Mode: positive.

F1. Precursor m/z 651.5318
91.0540  56% <C7H7+>; 93.0697  58% <C7H9+>; 95.0853  100% <C7H11+>; 105.0696  40% <C8H9+>; 107.0852  39% <C8H11+>; 109.1008  62% <C8H13+>; 117.0695  43% <C9H9+>; 119.0852  50% <C9H11+>; 121.1008  65% <C9H13+>; 131.0851  67% <C10H11+>; 135.1165  59% <C10H15+>; 145.1007  38% <C11H13+>; 184.0728  79%; 651.5331  96% <C43H71O4+ precursor>
Annotation?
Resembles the [M+H-H2O]+ spectrum of DG 36:6 (m/z 595.4721); the precursor differs by +C4H8. Ion formula C43H71O4+. Treat the relationship as a lead only. Elutes at 25.0 min.

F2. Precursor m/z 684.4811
119.0852  11% <C9H11+>; 268.2623  4% <C17H34NO+>; 270.2782  47% <C17H36NO+>; 416.3358  22% <C23H46NO5+>; 550.4088  100% <C32H56NO6+>; 684.4808  24% <C41H66NO7+ precursor>
What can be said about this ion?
Ion C41H66NO7+; neutral C41H65NO7, RDBE 10; structure open. Elutes at 25.5 min.

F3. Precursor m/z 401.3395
95.0853  15% <C7H11+>; 107.0852  5% <C8H11+>; 109.1009  9% <C8H13+>; 123.1165  5% <C9H15+>; 135.1164  5% <C10H15+>; 145.1007  5% <C11H13+>; 147.1164  5% <C11H15+>; 157.1007  6% <C12H13+>; 159.1164  9% <C12H15+>; 175.1112  16% <C12H15O+>; 253.1943  5%; 365.3191  21% <C27H41+ (2 H2O lost)>; 383.3294  35% <C27H43O+ (H2O lost)>; 401.3398  100% <C27H45O2+ precursor>
Identity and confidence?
Ion C27H45O2+, likely [M+H]+ of C27H44O2; structure open. Likely class: Steroids and steroid derivatives. Confidence 0.90. Elutes at 26.1 min.
Chance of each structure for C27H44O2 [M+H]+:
CC(C)CCCC(C)C1CCC2C3CC(O)C4=CC(=O)CCC4(C)C3CCC12C, p=0.15
CC(C)CCCC(C)C1CCC2C3CCC45OC4C(=O)CCC5(C)C3CCC12C, p=0.08
CC(C)CCCC(C)C1CCC2C3C(O)CC4=CCC(=O)CC4(C)C3CCC12C, p=0.07
other, p=0.70

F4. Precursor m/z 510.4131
211.0957  43% <C11H15O4+>; 270.2781  52% <C17H36NO+>; 310.2003  8% <C17H28NO4+>; 492.4033  100% <C30H54NO4+ (H2O lost)>; 510.4132  70% <C30H56NO5+ precursor>
What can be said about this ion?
Ion formula C30H56NO5+; adduct and structure open. Confidence 0.98. Elutes at 26.1 min.

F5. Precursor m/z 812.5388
91.0538  30% <C7H7+>; 93.0695  16% <C7H9+>; 95.0852  41% <C7H11+>; 97.1008  12% <C7H13+>; 105.0694  18% <C8H9+>; 109.1006  23% <C8H13+>; 119.0851  25% <C9H11+>; 123.1162  11% <C9H15+>; 131.0850  12% <C10H11+>; 133.1006  21% <C10H13+>; 184.0725  100% <C5H15NO4P+>; 203.1787  10% <C15H23+>; 207.9970  28%; 341.3030  74% <C21H41O3+>
Annotation?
Ion C44H79NO10P+, likely [M+H]+ of C44H78NO10P; structure open. Likely class: Glycerophospholipids. Confidence 0.99. Elutes at 27.1 min.

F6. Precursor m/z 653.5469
91.0540  72% <C7H7+>; 93.0696  53% <C7H9+>; 95.0852  100% <C7H11+>; 105.0695  51% <C8H9+>; 107.0851  25% <C8H11+>; 109.1007  53% <C8H13+>; 117.0695  52% <C9H9+>; 119.0851  49% <C9H11+>; 123.1163  21% <C9H15+>; 129.0905  55% <C7H13O2+>; 131.0849  65% <C10H11+>; 133.1007  27% <C10H13+>; 145.1005  37% <C11H13+>; 159.1161  26% <C12H15+>
Which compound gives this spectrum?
Ion formula C43H73O4+; adduct and structure open. Confidence 0.98. Elutes at 27.2 min.

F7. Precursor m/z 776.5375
183.9996  6% <C3H7NO6P+>; 577.5342  87%; 591.5322  100% <C38H71O4+>; 592.1841  5%; 758.5709  29%
Which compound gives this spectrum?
PS 35:1, C41H78NO10P, [M+H]+; phosphatidylserine by its class-specific fragments. Elutes at 28.4 min.

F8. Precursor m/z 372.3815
298.3098  14% <C19H40NO+ (C4H10O lost)>; 316.3200  100% <C19H42NO2+ (C4H8 lost)>; 372.3824  82% <C23H50NO2+ precursor>
Identity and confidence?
Ion formula C23H50NO2+; adduct and structure open. Confidence 0.99. Elutes at 28.6 min.

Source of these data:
Sample origin: Homo sapiens
MS platform: LTQ Orbitrap Velos
Preparation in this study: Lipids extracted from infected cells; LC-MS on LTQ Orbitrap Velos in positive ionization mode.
Strain: 2B4
Material: cells
Treatment: mock infection
Method: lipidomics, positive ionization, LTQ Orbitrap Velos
Time: 12 h post-infection
Dose: MOI 5
Dataset: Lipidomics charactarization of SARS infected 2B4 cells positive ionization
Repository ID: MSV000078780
